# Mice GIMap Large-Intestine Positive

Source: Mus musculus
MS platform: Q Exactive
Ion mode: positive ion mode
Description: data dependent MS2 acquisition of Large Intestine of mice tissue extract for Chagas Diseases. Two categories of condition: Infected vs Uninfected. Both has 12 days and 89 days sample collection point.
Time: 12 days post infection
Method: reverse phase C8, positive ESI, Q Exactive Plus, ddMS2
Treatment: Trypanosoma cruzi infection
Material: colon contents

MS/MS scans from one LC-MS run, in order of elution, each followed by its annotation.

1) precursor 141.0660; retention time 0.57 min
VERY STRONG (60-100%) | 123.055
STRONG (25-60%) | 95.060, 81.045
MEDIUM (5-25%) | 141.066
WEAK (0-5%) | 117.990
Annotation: The ion is C6H9N2O2+. Class: Azoles.
Peak assignments: 141.066 = C6H9N2O2+ (precursor) | 123.055 = C6H7N2O+ | 95.060 = C5H7N2+ | 81.045 = C4H5N2+

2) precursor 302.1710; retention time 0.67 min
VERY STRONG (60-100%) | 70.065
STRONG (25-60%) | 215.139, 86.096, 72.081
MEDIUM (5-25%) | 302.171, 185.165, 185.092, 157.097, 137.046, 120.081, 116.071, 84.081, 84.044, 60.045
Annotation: Likely formula C13H23N3O5 ([M+H]+, ion C13H24N3O5+).
Peak assignments: 302.171 = C13H24N3O5+ (precursor) | 215.139 = C10H19N2O3+ | 185.165 = C10H21N2O+ | 185.092 = C8H13N2O3+ | 157.097 = C7H13N2O2+ | 120.081 = C8H10N+ | 116.071 = C5H10NO2+ | 86.096 = C5H12N+ | 84.081 = C5H10N+ | 84.044 = C4H6NO+ | 72.081 = C4H10N+ | 70.065 = C4H8N+ | 60.045 = C2H6NO+
Chance of each structure for C13H23N3O5 [M+H]+: Ser-Pro-Val, CC(C)C(NC(=O)C1CCCN1C(=O)C(N)CO)C(=O)O: 0.15 | Ser-Val-Pro, CC(C)C(NC(=O)C(N)CO)C(=O)N1CCCC1C(=O)O: 0.10 | Pro-Ser-Val, CC(C)C(NC(=O)C(CO)NC(=O)C1CCCN1)C(=O)O: 0.07 | not listed: 0.68

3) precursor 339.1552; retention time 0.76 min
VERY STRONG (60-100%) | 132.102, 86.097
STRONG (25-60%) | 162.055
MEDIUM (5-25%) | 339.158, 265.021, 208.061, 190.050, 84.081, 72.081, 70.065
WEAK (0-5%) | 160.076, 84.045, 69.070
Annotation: Tentative composition C16H23N2O6+. Class: Carboxylic acids and derivatives.
Peak assignments: 339.158 = C16H23N2O6+ (precursor) | 208.061 = C10H10NO4+ | 190.050 = C10H8NO3+ | 162.055 = C9H8NO2+ | 160.076 = C10H10NO+ | 132.102 = C6H14NO2+ | 86.097 = C5H12N+ | 84.081 = C5H10N+ | 84.045 = C4H6NO+ | 72.081 = C4H10N+ | 70.065 = C4H8N+ | 69.070 = C5H9+

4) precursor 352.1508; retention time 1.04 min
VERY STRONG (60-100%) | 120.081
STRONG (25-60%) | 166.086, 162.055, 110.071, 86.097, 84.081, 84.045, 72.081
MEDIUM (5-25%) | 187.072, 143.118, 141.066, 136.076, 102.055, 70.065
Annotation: Likely formula C16H21N3O6 ([M+H]+, ion C16H22N3O6+).
Peak assignments: 187.072 = C7H11N2O4+ | 166.086 = C9H12NO2+ | 162.055 = C9H8NO2+ | 143.118 = C7H15N2O+ | 141.066 = C6H9N2O2+ | 136.076 = C8H10NO+ | 120.081 = C8H10N+ | 110.071 = C5H8N3+ | 102.055 = C4H8NO2+ | 86.097 = C5H12N+ | 84.081 = C5H10N+ | 84.045 = C4H6NO+ | 72.081 = C4H10N+ | 70.065 = C4H8N+
Chance of each structure for C16H21N3O6 [M+H]+: Gly-Glu-Phe, NCC(=O)NC(CCC(=O)O)C(=O)NC(Cc1ccccc1)C(=O)O: 0.30 | Glu-Gly-Phe, NC(CCC(=O)O)C(=O)NCC(=O)NC(Cc1ccccc1)C(=O)O: 0.08 | not listed: 0.62

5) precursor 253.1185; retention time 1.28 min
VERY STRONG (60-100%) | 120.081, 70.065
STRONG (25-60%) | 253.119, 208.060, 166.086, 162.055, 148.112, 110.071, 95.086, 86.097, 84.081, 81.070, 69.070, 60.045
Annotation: Likely formula C12H16N2O4 ([M+H]+, ion C12H17N2O4+).
Peak assignments: 253.119 = C12H17N2O4+ (precursor) | 208.060 = C10H10NO4+ | 166.086 = C9H12NO2+ | 162.055 = C9H8NO2+ | 148.112 = C10H14N+ | 120.081 = C8H10N+ | 95.086 = C7H11+ | 86.097 = C5H12N+ | 84.081 = C5H10N+ | 81.070 = C6H9+ | 70.065 = C4H8N+ | 69.070 = C5H9+ | 60.045 = C2H6NO+

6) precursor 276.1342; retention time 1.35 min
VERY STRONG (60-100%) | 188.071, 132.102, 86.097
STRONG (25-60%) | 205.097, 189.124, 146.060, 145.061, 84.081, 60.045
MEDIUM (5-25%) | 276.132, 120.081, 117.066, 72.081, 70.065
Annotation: Tentative composition C14H18N3O3+. This ion alone may not settle the call.
Peak assignments: 276.132 = C14H18N3O3+ (precursor) | 205.097 = C11H13N2O2+ | 188.071 = C11H10NO2+ | 146.060 = C9H8NO+ | 145.061 = C5H9N2O3+ | 132.102 = C6H14NO2+ | 120.081 = C8H10N+ | 117.066 = C4H9N2O2+ | 86.097 = C5H12N+ | 84.081 = C5H10N+ | 72.081 = C4H10N+ | 70.065 = C4H8N+ | 60.045 = C2H6NO+

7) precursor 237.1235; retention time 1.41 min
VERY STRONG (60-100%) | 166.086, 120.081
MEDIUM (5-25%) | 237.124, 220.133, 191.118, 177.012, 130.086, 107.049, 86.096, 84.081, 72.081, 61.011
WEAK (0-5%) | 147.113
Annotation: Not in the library, but it fragments like Glycyl-L-phenylalanine (NCC(=O)NC(Cc1ccccc1)C(=O)O) offset by +14.0157 = +CH2. (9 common, 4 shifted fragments) Likely C12H16N2O3, observed as [M+H]+. Treat the relationship as a lead only.
Peak assignments: 237.124 = C12H17N2O3+ (precursor) | 191.118 = C11H15N2O+ | 166.086 = C9H12NO2+ | 120.081 = C8H10N+ | 107.049 = C7H7O+ | 86.096 = C5H12N+ | 84.081 = C5H10N+ | 72.081 = C4H10N+

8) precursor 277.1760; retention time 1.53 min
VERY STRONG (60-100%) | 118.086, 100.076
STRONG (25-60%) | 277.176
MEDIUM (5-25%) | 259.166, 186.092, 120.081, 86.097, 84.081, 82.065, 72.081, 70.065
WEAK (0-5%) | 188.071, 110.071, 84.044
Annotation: Likely formula C12H24N2O5 ([M+H]+, ion C12H25N2O5+). Class: Carboxylic acids and derivatives.
Peak assignments: 277.176 = C12H25N2O5+ (precursor) | 259.166 = C12H23N2O4+ | 120.081 = C8H10N+ | 118.086 = C5H12NO2+ | 100.076 = C5H10NO+ | 86.097 = C5H12N+ | 84.081 = C5H10N+ | 84.044 = C4H6NO+ | 82.065 = C5H8N+ | 72.081 = C4H10N+ | 70.065 = C4H8N+

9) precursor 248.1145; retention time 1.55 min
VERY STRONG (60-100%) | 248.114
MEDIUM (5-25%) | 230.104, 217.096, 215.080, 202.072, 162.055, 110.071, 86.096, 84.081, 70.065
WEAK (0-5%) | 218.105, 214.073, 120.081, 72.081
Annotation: Tentative composition C11H14N5O2+.
Peak assignments: 248.114 = C11H14N5O2+ (precursor) | 230.104 = C11H12N5O+ | 218.105 = C10H12N5O+ | 217.096 = C10H11N5O+• | 215.080 = C10H9N5O+• | 214.073 = C10H8N5O+ | 202.072 = C9H8N5O+ | 162.055 = C9H8NO2+ | 120.081 = C8H10N+ | 110.071 = C5H8N3+ | 84.081 = C5H10N+ | 72.081 = C4H10N+ | 70.065 = C4H8N+

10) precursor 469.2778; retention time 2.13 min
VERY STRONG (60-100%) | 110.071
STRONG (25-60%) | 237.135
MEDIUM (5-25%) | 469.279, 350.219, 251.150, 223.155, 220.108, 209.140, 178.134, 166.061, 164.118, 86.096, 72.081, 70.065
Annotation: Likely formula C21H36N6O6 ([M+H]+, ion C21H37N6O6+). Class: Polypeptides.
Peak assignments: 469.279 = C21H37N6O6+ (precursor) | 350.219 = C17H28N5O3+ | 251.150 = C12H19N4O2+ | 237.135 = C11H17N4O2+ | 223.155 = C11H19N4O+ | 220.108 = C11H14N3O2+ | 209.140 = C10H17N4O+ | 178.134 = C10H16N3+ | 166.061 = C7H8N3O2+ | 164.118 = C9H14N3+ | 110.071 = C5H8N3+ | 86.096 = C5H12N+ | 72.081 = C4H10N+ | 70.065 = C4H8N+
Chance of each structure for C21H36N6O6 [M+H]+: CCC(C)C(NC(=O)C(Cc1cnc[nH]1)NC(=O)C(N)C(C)C)C(=O)NC(C(=O)O)C(C)O (in silico): 0.15 | CC(C)CC(NC(=O)C(Cc1cnc[nH]1)NC(=O)C(N)C(C)C)C(=O)NC(C(=O)O)C(C)O (in silico): 0.05 | not listed: 0.80

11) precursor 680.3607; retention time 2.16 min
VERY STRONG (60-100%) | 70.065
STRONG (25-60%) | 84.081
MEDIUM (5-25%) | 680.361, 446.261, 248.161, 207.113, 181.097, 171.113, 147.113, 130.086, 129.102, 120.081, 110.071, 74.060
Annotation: Likely formula C31H49N7O10 ([M+H]+, ion C31H50N7O10+). Class: Polypeptides.
Peak assignments: 680.361 = C31H50N7O10+ (precursor) | 446.261 = C19H36N5O7+ | 248.161 = C10H22N3O4+ | 207.113 = C11H15N2O2+ | 181.097 = C9H13N2O2+ | 171.113 = C8H15N2O2+ | 147.113 = C6H15N2O2+ | 130.086 = C6H12NO2+ | 129.102 = C6H13N2O+ | 120.081 = C8H10N+ | 110.071 = C5H8N3+ | 84.081 = C5H10N+ | 74.060 = C3H8NO+ | 70.065 = C4H8N+
Chance of each structure for C31H49N7O10 [M+H]+: CC(O)C(NC(=O)C(NC(=O)C1CCCN1C(=O)C(Cc1ccccc1)NC(=O)C(N)CO)C(C)O)C(=O)NC(CCCCN)C(=O)O (in silico): 0.19 | not listed: 0.81

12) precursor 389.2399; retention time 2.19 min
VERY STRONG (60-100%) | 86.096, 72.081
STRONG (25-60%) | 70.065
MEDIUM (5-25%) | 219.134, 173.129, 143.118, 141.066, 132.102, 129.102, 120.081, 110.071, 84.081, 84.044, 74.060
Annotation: Likely formula C17H32N4O6 ([M+H]+, ion C17H33N4O6+).
Peak assignments: 219.134 = C9H19N2O4+ | 173.129 = C8H17N2O2+ | 143.118 = C7H15N2O+ | 141.066 = C6H9N2O2+ | 132.102 = C6H14NO2+ | 129.102 = C6H13N2O+ | 120.081 = C8H10N+ | 110.071 = C5H8N3+ | 86.096 = C5H12N+ | 84.081 = C5H10N+ | 84.044 = C4H6NO+ | 74.060 = C3H8NO+ | 72.081 = C4H10N+ | 70.065 = C4H8N+

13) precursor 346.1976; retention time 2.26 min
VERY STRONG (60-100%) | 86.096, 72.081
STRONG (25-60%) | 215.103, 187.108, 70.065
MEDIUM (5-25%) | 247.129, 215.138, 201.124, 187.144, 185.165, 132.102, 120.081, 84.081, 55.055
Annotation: Likely formula C15H27N3O6 ([M+H]+, ion C15H28N3O6+).
Peak assignments: 247.129 = C10H19N2O5+ | 215.138 = C10H19N2O3+ | 215.103 = C9H15N2O4+ | 201.124 = C9H17N2O3+ | 187.144 = C9H19N2O2+ | 187.108 = C8H15N2O3+ | 185.165 = C10H21N2O+ | 132.102 = C6H14NO2+ | 120.081 = C8H10N+ | 86.096 = C5H12N+ | 84.081 = C5H10N+ | 72.081 = C4H10N+ | 70.065 = C4H8N+ | 55.055 = C4H7+
Chance of each structure for C15H27N3O6 [M+H]+: Val-Asp-Ile, CCC(C)C(NC(=O)C(CC(=O)O)NC(=O)C(N)C(C)C)C(=O)O: 0.09 | Val-Asp-Leu, CC(C)CC(NC(=O)C(CC(=O)O)NC(=O)C(N)C(C)C)C(=O)O: 0.07 | not listed: 0.84

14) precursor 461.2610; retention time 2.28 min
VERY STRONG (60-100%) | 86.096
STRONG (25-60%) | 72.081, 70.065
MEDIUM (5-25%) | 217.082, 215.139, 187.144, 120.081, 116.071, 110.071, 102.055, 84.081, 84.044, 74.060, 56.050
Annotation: Likely formula C20H36N4O8 ([M+H]+, ion C20H37N4O8+).
Peak assignments: 217.082 = C8H13N2O5+ | 215.139 = C10H19N2O3+ | 187.144 = C9H19N2O2+ | 120.081 = C8H10N+ | 116.071 = C5H10NO2+ | 110.071 = C5H8N3+ | 102.055 = C4H8NO2+ | 86.096 = C5H12N+ | 84.081 = C5H10N+ | 84.044 = C4H6NO+ | 74.060 = C3H8NO+ | 72.081 = C4H10N+ | 70.065 = C4H8N+ | 56.050 = C3H6N+

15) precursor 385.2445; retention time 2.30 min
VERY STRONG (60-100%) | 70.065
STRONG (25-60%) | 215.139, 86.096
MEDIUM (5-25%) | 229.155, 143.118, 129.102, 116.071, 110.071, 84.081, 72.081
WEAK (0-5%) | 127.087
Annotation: Likely formula C18H32N4O5 ([M+H]+, ion C18H33N4O5+).
Peak assignments: 229.155 = C11H21N2O3+ | 215.139 = C10H19N2O3+ | 143.118 = C7H15N2O+ | 129.102 = C6H13N2O+ | 127.087 = C6H11N2O+ | 116.071 = C5H10NO2+ | 110.071 = C5H8N3+ | 86.096 = C5H12N+ | 84.081 = C5H10N+ | 72.081 = C4H10N+ | 70.065 = C4H8N+

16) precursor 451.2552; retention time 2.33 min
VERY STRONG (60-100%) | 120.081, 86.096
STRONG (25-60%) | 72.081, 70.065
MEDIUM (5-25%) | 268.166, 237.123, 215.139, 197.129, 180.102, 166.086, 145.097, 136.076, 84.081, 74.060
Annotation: The ion is C22H35N4O6+. This ion alone may not settle the call.
Peak assignments: 268.166 = C13H22N3O3+ | 237.123 = C12H17N2O3+ | 215.139 = C10H19N2O3+ | 197.129 = C10H17N2O2+ | 180.102 = C10H14NO2+ | 166.086 = C9H12NO2+ | 145.097 = C6H13N2O2+ | 136.076 = C8H10NO+ | 120.081 = C8H10N+ | 86.096 = C5H12N+ | 84.081 = C5H10N+ | 74.060 = C3H8NO+ | 72.081 = C4H10N+ | 70.065 = C4H8N+

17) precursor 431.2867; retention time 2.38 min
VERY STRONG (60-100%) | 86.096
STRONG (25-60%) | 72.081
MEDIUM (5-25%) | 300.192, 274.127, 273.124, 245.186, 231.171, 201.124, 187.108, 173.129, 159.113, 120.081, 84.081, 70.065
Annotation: Likely formula C20H38N4O6 ([M+H]+, ion C20H39N4O6+).
Peak assignments: 300.192 = C14H26N3O4+ | 245.186 = C12H25N2O3+ | 231.171 = C11H23N2O3+ | 201.124 = C9H17N2O3+ | 187.108 = C8H15N2O3+ | 173.129 = C8H17N2O2+ | 159.113 = C7H15N2O2+ | 120.081 = C8H10N+ | 86.096 = C5H12N+ | 84.081 = C5H10N+ | 72.081 = C4H10N+ | 70.065 = C4H8N+

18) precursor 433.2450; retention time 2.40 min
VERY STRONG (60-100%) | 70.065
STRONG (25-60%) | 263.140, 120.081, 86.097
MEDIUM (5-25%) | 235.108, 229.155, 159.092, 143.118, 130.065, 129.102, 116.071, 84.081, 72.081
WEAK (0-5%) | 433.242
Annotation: Likely formula C22H32N4O5 ([M+H]+, ion C22H33N4O5+). Class: Polypeptides.
Peak assignments: 433.242 = C22H33N4O5+ (precursor) | 263.140 = C14H19N2O3+ | 235.108 = C12H15N2O3+ | 229.155 = C11H21N2O3+ | 159.092 = C10H11N2+ | 143.118 = C7H15N2O+ | 130.065 = C9H8N+ | 129.102 = C6H13N2O+ | 120.081 = C8H10N+ | 116.071 = C5H10NO2+ | 86.097 = C5H12N+ | 84.081 = C5H10N+ | 72.081 = C4H10N+ | 70.065 = C4H8N+
Chance of each structure for C22H32N4O5 [M+H]+: CCC(C)C(NC(=O)CN)C(=O)N1CCCC1C(=O)NC(Cc1ccccc1)C(=O)O (in silico): 0.08 | CCC(C)C(N)C(=O)NCC(=O)N1CCCC1C(=O)NC(Cc1ccccc1)C(=O)O (in silico): 0.03 | not listed: 0.89

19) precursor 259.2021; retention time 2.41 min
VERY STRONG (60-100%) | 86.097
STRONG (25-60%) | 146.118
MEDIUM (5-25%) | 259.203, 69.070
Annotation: Likely formula C13H26N2O3 ([M+H]+, ion C13H27N2O3+).
Peak assignments: 259.203 = C13H27N2O3+ (precursor) | 146.118 = C7H16NO2+ | 86.097 = C5H12N+ | 69.070 = C5H9+

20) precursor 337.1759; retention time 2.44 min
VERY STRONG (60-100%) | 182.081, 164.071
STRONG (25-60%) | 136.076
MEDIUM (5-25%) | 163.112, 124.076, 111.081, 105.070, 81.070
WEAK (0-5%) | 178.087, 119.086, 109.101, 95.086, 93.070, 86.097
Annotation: The ion is C17H25N2O5+. This ion alone may not settle the call.
Peak assignments: 182.081 = C9H12NO3+ | 178.087 = C10H12NO2+ | 164.071 = C9H10NO2+ | 163.112 = C11H15O+ | 136.076 = C8H10NO+ | 124.076 = C7H10NO+ | 119.086 = C9H11+ | 111.081 = C7H11O+ | 109.101 = C8H13+ | 105.070 = C8H9+ | 95.086 = C7H11+ | 93.070 = C7H9+ | 86.097 = C5H12N+ | 81.070 = C6H9+

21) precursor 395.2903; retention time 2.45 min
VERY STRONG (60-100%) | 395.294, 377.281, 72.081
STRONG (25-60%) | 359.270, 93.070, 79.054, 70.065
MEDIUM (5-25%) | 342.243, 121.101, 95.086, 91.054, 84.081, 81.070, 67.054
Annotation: Not annotated.

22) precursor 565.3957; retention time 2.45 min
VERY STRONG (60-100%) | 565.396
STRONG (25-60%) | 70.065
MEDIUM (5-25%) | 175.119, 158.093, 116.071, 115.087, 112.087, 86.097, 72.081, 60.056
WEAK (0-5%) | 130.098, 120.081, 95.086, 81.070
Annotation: Tentative: Arg-CA (C30H52N4O6, [M+H]+), CC(CCC(=O)NC(CCCN=C(N)N)C(=O)O)C1CCC2C3C(O)CC4CC(O)CCC4(C)C3CC(O)C12C, or a close isomer.
Peak assignments: 565.396 = C30H53N4O6+ (precursor) | 175.119 = C6H15N4O2+ | 158.093 = C6H12N3O2+ | 130.098 = C5H12N3O+ | 116.071 = C5H10NO2+ | 115.087 = C5H11N2O+ | 112.087 = C5H10N3+ | 95.086 = C7H11+ | 81.070 = C6H9+ | 72.081 = C4H10N+ | 70.065 = C4H8N+

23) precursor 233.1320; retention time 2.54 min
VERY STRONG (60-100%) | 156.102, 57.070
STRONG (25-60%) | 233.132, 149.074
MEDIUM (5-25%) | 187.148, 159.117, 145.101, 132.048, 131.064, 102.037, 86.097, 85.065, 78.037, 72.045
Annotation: Likely formula C10H20N2O2S ([M+H]+, ion C10H21N2O2S+). Class: Carboxylic acids and derivatives.
Peak assignments: 233.132 = C10H21N2O2S+ (precursor) | 156.102 = C8H14NO2+ | 149.074 = C5H13N2OS+ | 132.048 = C5H10NOS+ | 131.064 = C5H11N2S+ | 102.037 = C4H8NS+ | 86.097 = C5H12N+ | 85.065 = C5H9O+ | 78.037 = C2H8NS+ | 72.045 = C3H6NO+ | 57.070 = C4H9+
Chance of each structure for C10H20N2O2S [M+H]+: CCC(C)C(=O)NCCC(=O)NCCS (in silico): 0.15 | not listed: 0.85

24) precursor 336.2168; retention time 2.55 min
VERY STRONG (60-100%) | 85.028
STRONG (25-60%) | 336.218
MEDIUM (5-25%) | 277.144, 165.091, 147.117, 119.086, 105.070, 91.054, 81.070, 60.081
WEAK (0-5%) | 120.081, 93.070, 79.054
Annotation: The ion is C19H30NO4+. Class: Fatty Acyls.
Peak assignments: 336.218 = C19H30NO4+ (precursor) | 277.144 = C16H21O4+ | 165.091 = C10H13O2+ | 147.117 = C11H15+ | 120.081 = C8H10N+ | 119.086 = C9H11+ | 105.070 = C8H9+ | 93.070 = C7H9+ | 91.054 = C7H7+ | 85.028 = C4H5O2+ | 81.070 = C6H9+ | 79.054 = C6H7+ | 60.081 = C3H10N+

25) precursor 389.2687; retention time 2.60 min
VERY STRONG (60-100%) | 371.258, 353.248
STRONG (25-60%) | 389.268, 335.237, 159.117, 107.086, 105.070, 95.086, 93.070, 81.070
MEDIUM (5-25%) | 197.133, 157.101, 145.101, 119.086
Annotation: The ion is C24H37O4+.
Peak assignments: 389.268 = C24H37O4+ (precursor) | 371.258 = C24H35O3+ | 353.248 = C24H33O2+ | 335.237 = C24H31O+ | 197.133 = C15H17+ | 159.117 = C12H15+ | 157.101 = C12H13+ | 145.101 = C11H13+ | 119.086 = C9H11+ | 107.086 = C8H11+ | 105.070 = C8H9+ | 95.086 = C7H11+ | 93.070 = C7H9+ | 81.070 = C6H9+

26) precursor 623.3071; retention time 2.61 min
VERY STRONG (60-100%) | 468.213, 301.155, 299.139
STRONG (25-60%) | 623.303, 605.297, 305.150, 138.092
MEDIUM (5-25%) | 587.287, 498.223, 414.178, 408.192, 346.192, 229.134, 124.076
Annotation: Likely formula C33H42N4O8 ([M+H]+, ion C33H43N4O8+).
Peak assignments: 623.303 = C33H43N4O8+ (precursor) | 605.297 = C33H41N4O7+ | 587.287 = C33H39N4O6+ | 498.223 = C26H32N3O7+ | 468.213 = C25H30N3O6+ | 414.178 = C22H26N2O6+• | 408.192 = C23H26N3O4+ | 346.192 = C22H24N3O+ | 305.150 = C16H21N2O4+ | 301.155 = C17H21N2O3+ | 299.139 = C17H19N2O3+ | 229.134 = C14H17N2O+ | 138.092 = C8H12NO+ | 124.076 = C7H10NO+

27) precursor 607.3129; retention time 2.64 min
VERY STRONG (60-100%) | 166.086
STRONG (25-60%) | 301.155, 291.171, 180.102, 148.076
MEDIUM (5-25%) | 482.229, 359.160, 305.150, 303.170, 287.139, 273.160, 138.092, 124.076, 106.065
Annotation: Likely formula C33H42N4O7 ([M+H]+, ion C33H43N4O7+).
Peak assignments: 482.229 = C26H32N3O6+ | 359.160 = C19H23N2O5+ | 305.150 = C16H21N2O4+ | 303.170 = C17H23N2O3+ | 301.155 = C17H21N2O3+ | 291.171 = C16H23N2O3+ | 287.139 = C16H19N2O3+ | 273.160 = C16H21N2O2+ | 180.102 = C10H14NO2+ | 166.086 = C9H12NO2+ | 148.076 = C9H10NO+ | 138.092 = C8H12NO+ | 124.076 = C7H10NO+ | 106.065 = C7H8N+

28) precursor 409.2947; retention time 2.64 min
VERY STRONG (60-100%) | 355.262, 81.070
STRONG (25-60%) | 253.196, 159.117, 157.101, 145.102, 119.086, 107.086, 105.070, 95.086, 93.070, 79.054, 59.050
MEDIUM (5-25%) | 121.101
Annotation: Formula C24H40O5, ion [M+H]+. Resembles cholic acid (CC(CCC(=O)O)C1CCC2C3C(O)CC4CC(O)CCC4(C)C3CC(O)C12C) but not peak for peak; possibly an isomer.
Peak assignments: 159.117 = C12H15+ | 157.101 = C12H13+ | 145.102 = C11H13+ | 121.101 = C9H13+ | 119.086 = C9H11+ | 107.086 = C8H11+ | 105.070 = C8H9+ | 95.086 = C7H11+ | 93.070 = C7H9+ | 81.070 = C6H9+ | 79.054 = C6H7+

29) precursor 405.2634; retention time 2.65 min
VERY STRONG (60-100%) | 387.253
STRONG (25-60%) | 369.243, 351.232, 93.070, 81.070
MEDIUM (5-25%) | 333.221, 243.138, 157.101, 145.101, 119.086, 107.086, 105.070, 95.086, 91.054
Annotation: The ion is C24H37O5+. Class: Steroids and steroid derivatives.
Peak assignments: 387.253 = C24H35O4+ | 369.243 = C24H33O3+ | 351.232 = C24H31O2+ | 333.221 = C24H29O+ | 243.138 = C16H19O2+ | 157.101 = C12H13+ | 145.101 = C11H13+ | 119.086 = C9H11+ | 107.086 = C8H11+ | 105.070 = C8H9+ | 95.086 = C7H11+ | 93.070 = C7H9+ | 91.054 = C7H7+ | 81.070 = C6H9+

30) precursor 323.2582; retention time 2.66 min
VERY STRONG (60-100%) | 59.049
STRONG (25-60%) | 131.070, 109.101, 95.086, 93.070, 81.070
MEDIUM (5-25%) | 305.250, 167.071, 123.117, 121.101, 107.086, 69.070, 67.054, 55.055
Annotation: Likely formula C20H34O3 ([M+H]+, ion C20H35O3+).
Peak assignments: 167.071 = C9H11O3+ | 131.070 = C6H11O3+ | 123.117 = C9H15+ | 121.101 = C9H13+ | 109.101 = C8H13+ | 107.086 = C8H11+ | 95.086 = C7H11+ | 93.070 = C7H9+ | 81.070 = C6H9+ | 69.070 = C5H9+ | 67.054 = C5H7+ | 59.049 = C3H7O+ | 55.055 = C4H7+

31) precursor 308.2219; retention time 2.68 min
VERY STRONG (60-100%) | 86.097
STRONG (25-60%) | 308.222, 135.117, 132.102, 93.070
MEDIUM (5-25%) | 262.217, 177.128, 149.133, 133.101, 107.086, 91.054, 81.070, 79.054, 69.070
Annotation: The ion is C18H30NO3+.
Peak assignments: 308.222 = C18H30NO3+ (precursor) | 262.217 = C17H28NO+ | 177.128 = C12H17O+ | 149.133 = C11H17+ | 135.117 = C10H15+ | 133.101 = C10H13+ | 132.102 = C6H14NO2+ | 107.086 = C8H11+ | 93.070 = C7H9+ | 91.054 = C7H7+ | 86.097 = C5H12N+ | 81.070 = C6H9+ | 79.054 = C6H7+ | 69.070 = C5H9+
Chance of each structure for C18H31NO4 [M+H-H2O]+: N-[[3-Hydroxy-2-(2-pentenyl)cyclopentyl]acetyl]isoleucine, CCC=CCC1C(O)CCC1CC(=O)NC(C(=O)O)C(C)CC: 0.20 | not listed: 0.80

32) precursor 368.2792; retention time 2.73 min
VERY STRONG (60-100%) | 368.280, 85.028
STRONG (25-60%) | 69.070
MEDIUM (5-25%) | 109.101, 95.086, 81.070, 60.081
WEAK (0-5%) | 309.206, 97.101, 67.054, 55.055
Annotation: Level 3: CAR 14:2 | C21H37NO4 | [M+H]+.
Peak assignments: 368.280 = C21H38NO4+ (precursor) | 309.206 = C18H29O4+ | 109.101 = C8H13+ | 97.101 = C7H13+ | 95.086 = C7H11+ | 85.028 = C4H5O2+ | 81.070 = C6H9+ | 69.070 = C5H9+ | 67.054 = C5H7+ | 60.081 = C3H10N+ | 55.055 = C4H7+

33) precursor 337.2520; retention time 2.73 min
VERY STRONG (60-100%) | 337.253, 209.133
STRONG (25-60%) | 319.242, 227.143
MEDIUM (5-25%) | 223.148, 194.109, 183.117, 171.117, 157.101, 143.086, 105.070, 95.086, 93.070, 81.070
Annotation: Tentative composition C24H33O+. May be an in-source fragment.
Peak assignments: 337.253 = C24H33O+ (precursor) | 319.242 = C24H31+ | 227.143 = C16H19O+ | 223.148 = C17H19+ | 209.133 = C16H17+ | 183.117 = C14H15+ | 171.117 = C13H15+ | 157.101 = C12H13+ | 143.086 = C11H11+ | 105.070 = C8H9+ | 95.086 = C7H11+ | 93.070 = C7H9+ | 81.070 = C6H9+
